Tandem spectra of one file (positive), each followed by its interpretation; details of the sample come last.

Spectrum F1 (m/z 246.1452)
56.0500 | 2659 "C3H6N+ (loss of C7H14N2O4)"; 69.0702 | 1024 "C5H9+ (loss of C5H11N3O4)"; 70.0655 | 1274 "C4H8N+ (loss of C6H12N2O4)"; 86.0966 | 4014 "C5H12N+ (loss of C5H8N2O4)";
87.0554 | 2339 "C3H7N2O+ (loss of C7H13NO3)"; 88.0394 | 1011 "C3H6NO2+ (loss of C7H14N2O2)"; 104.0530 | 6694; 110.0240 | 825 "C5H4NO2+ (loss of C5H16N2O2)";
116.0709 | 10000 "C5H10NO2+ (loss of C5H10N2O2)"; 132.1023 | 2397 "C6H14NO2+ (loss of C4H6N2O2)"; 141.1027 | 3669 "C7H13N2O+ (loss of C3H7NO3)"; 166.0865 | 4800 "C9H12NO2+ (loss of CH8N2O2)";
187.1080 | 2927 "C8H15N2O3+ (loss of C2H5NO)"; 200.1399 | 1001 "C9H18N3O2+ (loss of CH2O2)"; 201.1240 | 1917 "C9H17N2O3+ (loss of CH3NO)"; 212.0922 | 4668;
224.9279 | 951; 229.1185 | 1979 "C10H17N2O4+ (loss of NH3)"
-> Ion C10H20N3O4+, likely [M+H]+ of C10H19N3O4; structure open. Estimated probability 1.00. Retention time: 0.5 min.
Chance of each structure for C10H19N3O4 [M+H]+: Asparaginyl-Isoleucine, CCC(C)C(NC(=O)C(N)CC(N)=O)C(=O)O: 7%; Asn-Leu, CC(C)CC(NC(=O)C(N)CC(N)=O)C(=O)O: 5%; not listed: 88%

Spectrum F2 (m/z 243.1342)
69.0702 | 721 "C5H9+ (loss of C6H10N2O4)"; 70.0655 | 664 "C4H8N+ (loss of C7H11NO4)"; 72.0812 | 729 "C4H10N+ (loss of C7H9NO4)"; 84.0446 | 7227 "C4H6NO+ (loss of C7H13NO3)";
84.0809 | 803 "C5H10N+ (loss of C6H9NO4)"; 85.0650 | 265; 86.0966 | 10000 "C5H12N+ (loss of C6H7NO4)"; 129.0662 | 3840 "C5H9N2O2+ (loss of C6H10O2)";
129.1026 | 744 "C6H13N2O+ (loss of C5H6O3)"; 130.0867 | 351; 132.1023 | 4282 "C6H14NO2+ (loss of C5H5NO2)"; 141.1027 | 274;
169.1338 | 431 "C9H17N2O+ (loss of C2H2O3)"; 197.1291 | 7764 "C10H17N2O2+ (loss of CH2O2)"; 198.1325 | 771; 225.1236 | 822 "C11H17N2O3+ (loss of H2O)";
225.1596 | 1121; 243.1343 | 931 "C11H19N2O4+ precursor"
-> The ion is C11H19N2O4+. Estimated probability 1.00. Retention time: 0.6 min.

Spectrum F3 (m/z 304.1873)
72.0812 | 1345 "C4H10N+"; 74.0603 | 1816 "C3H8NO+"; 86.0966 | 10000 "C5H12N+"; 90.9767 | 1127;
101.0711 | 2036 "C4H9N2O+"; 129.1026 | 1461 "C6H13N2O+ (loss of C7H13NO4)"; 143.1183 | 3074 "C7H15N2O+ (loss of C6H11NO4)"; 152.0319 | 2347;
157.1337 | 5400 "C8H17N2O+ (loss of C5H9NO4)"; 176.0662 | 1871 "C5H10N3O4+ (loss of C8H16O)"; 185.1289 | 1429 "C9H17N2O2+ (loss of C4H9NO3)"; 187.1446 | 8315 "C9H19N2O2+ (loss of C4H7NO3)";
188.1483 | 1260; 201.1240 | 2078 "C9H17N2O3+ (loss of C4H9NO2)"; 215.1395 | 2649 "C10H19N2O3+ (loss of C3H7NO2)"; 253.8807 | 1276;
286.1768 | 1288 "C13H24N3O4+ (loss of H2O)"; 287.0638 | 3794
-> Ion C13H26N3O5+, likely [M+H]+ of C13H25N3O5; structure open. Estimated probability 0.97. Retention time: 0.6 min.

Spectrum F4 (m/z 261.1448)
69.0703 | 281; 83.0606 | 268; 84.0446 | 4182 "C4H6NO+ (loss of C7H15NO4)"; 85.0479 | 201;
86.0966 | 5630 "C5H12N+ (loss of C6H9NO5)"; 87.0999 | 329; 102.0551 | 945 "C4H8NO2+ (loss of C7H13NO3)"; 129.0662 | 2581 "C5H9N2O2+ (loss of C6H12O3)";
132.1023 | 4287 "C6H14NO2+ (loss of C5H7NO3)"; 133.1056 | 287; 143.1183 | 1085 "C7H15N2O+ (loss of C4H6O4)"; 169.1336 | 290;
197.1291 | 10000 "C10H17N2O2+ (loss of CH2O2 + H2O)"; 198.1325 | 1249; 225.1232 | 554 "C11H17N2O3+ (loss of 2 H2O)"; 242.1500 | 590;
243.1342 | 4880 "C11H19N2O4+ (loss of H2O)"; 244.1378 | 533
-> Ion C11H21N2O5+, likely [M+H]+ of C11H20N2O5; structure open. Likely class: Carboxylic acids and derivatives. Estimated probability 0.99. Retention time: 0.6 min.
Chance of each structure for C11H20N2O5 [M+H]+: glutamylisoleucine, CCC(C)C(NC(=O)C(N)CCC(=O)O)C(=O)O: 43%; Glu-Leu, CC(C)CC(NC(=O)C(N)CCC(=O)O)C(=O)O: 3%; gamma-Glu-Ile, CCC(C)C(NC(=O)CCC(N)C(=O)O)C(=O)O: 3%; not listed: 51%

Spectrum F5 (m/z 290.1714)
60.0450 | 657 "C2H6NO+"; 74.0605 | 602 "C3H8NO+"; 84.0810 | 482 "C5H10N+"; 86.0966 | 7896 "C5H12N+";
87.0554 | 573 "C3H7N2O+"; 87.1002 | 380; 91.8899 | 399; 120.0658 | 2278 "C4H10NO3+ (loss of C8H14N2O2)";
143.1182 | 8828 "C7H15N2O+ (loss of C5H9NO4)"; 144.1217 | 614; 171.1131 | 1747 "C8H15N2O2+ (loss of C4H9NO3)"; 173.1288 | 10000 "C8H17N2O2+ (loss of C4H7NO3)";
174.1325 | 572; 187.0718 | 573 "C7H11N2O4+ (loss of C5H13NO)"; 201.1239 | 2059 "C9H17N2O3+ (loss of C3H7NO2)"; 215.1396 | 637 "C10H19N2O3+ (loss of C2H5NO2)";
268.8913 | 496; 272.1609 | 1708 "C12H22N3O4+ (loss of H2O)"
-> Ion C12H24N3O5+, likely [M+H]+ of C12H23N3O5; structure open. Estimated probability 0.98. Retention time: 0.6 min.
Chance of each structure for C12H23N3O5 [M+H]+: Leu-Ser-Ala, CC(C)CC(N)C(=O)NC(CO)C(=O)NC(C)C(=O)O: 8%; Ser-Leu-Ala, CC(C)CC(NC(=O)C(N)CO)C(=O)NC(C)C(=O)O: 7%; Gly-Leu-Thr, CC(C)CC(NC(=O)CN)C(=O)NC(C(=O)O)C(C)O: 6%; not listed: 79%

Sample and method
Organism: Homo sapiens
MS platform: Q Exactive
Preparation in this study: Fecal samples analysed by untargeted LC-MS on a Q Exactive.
Clinical group: inflammatory bowel disease
Material: feces
Dataset: IBD Stool Samples Metabolomics
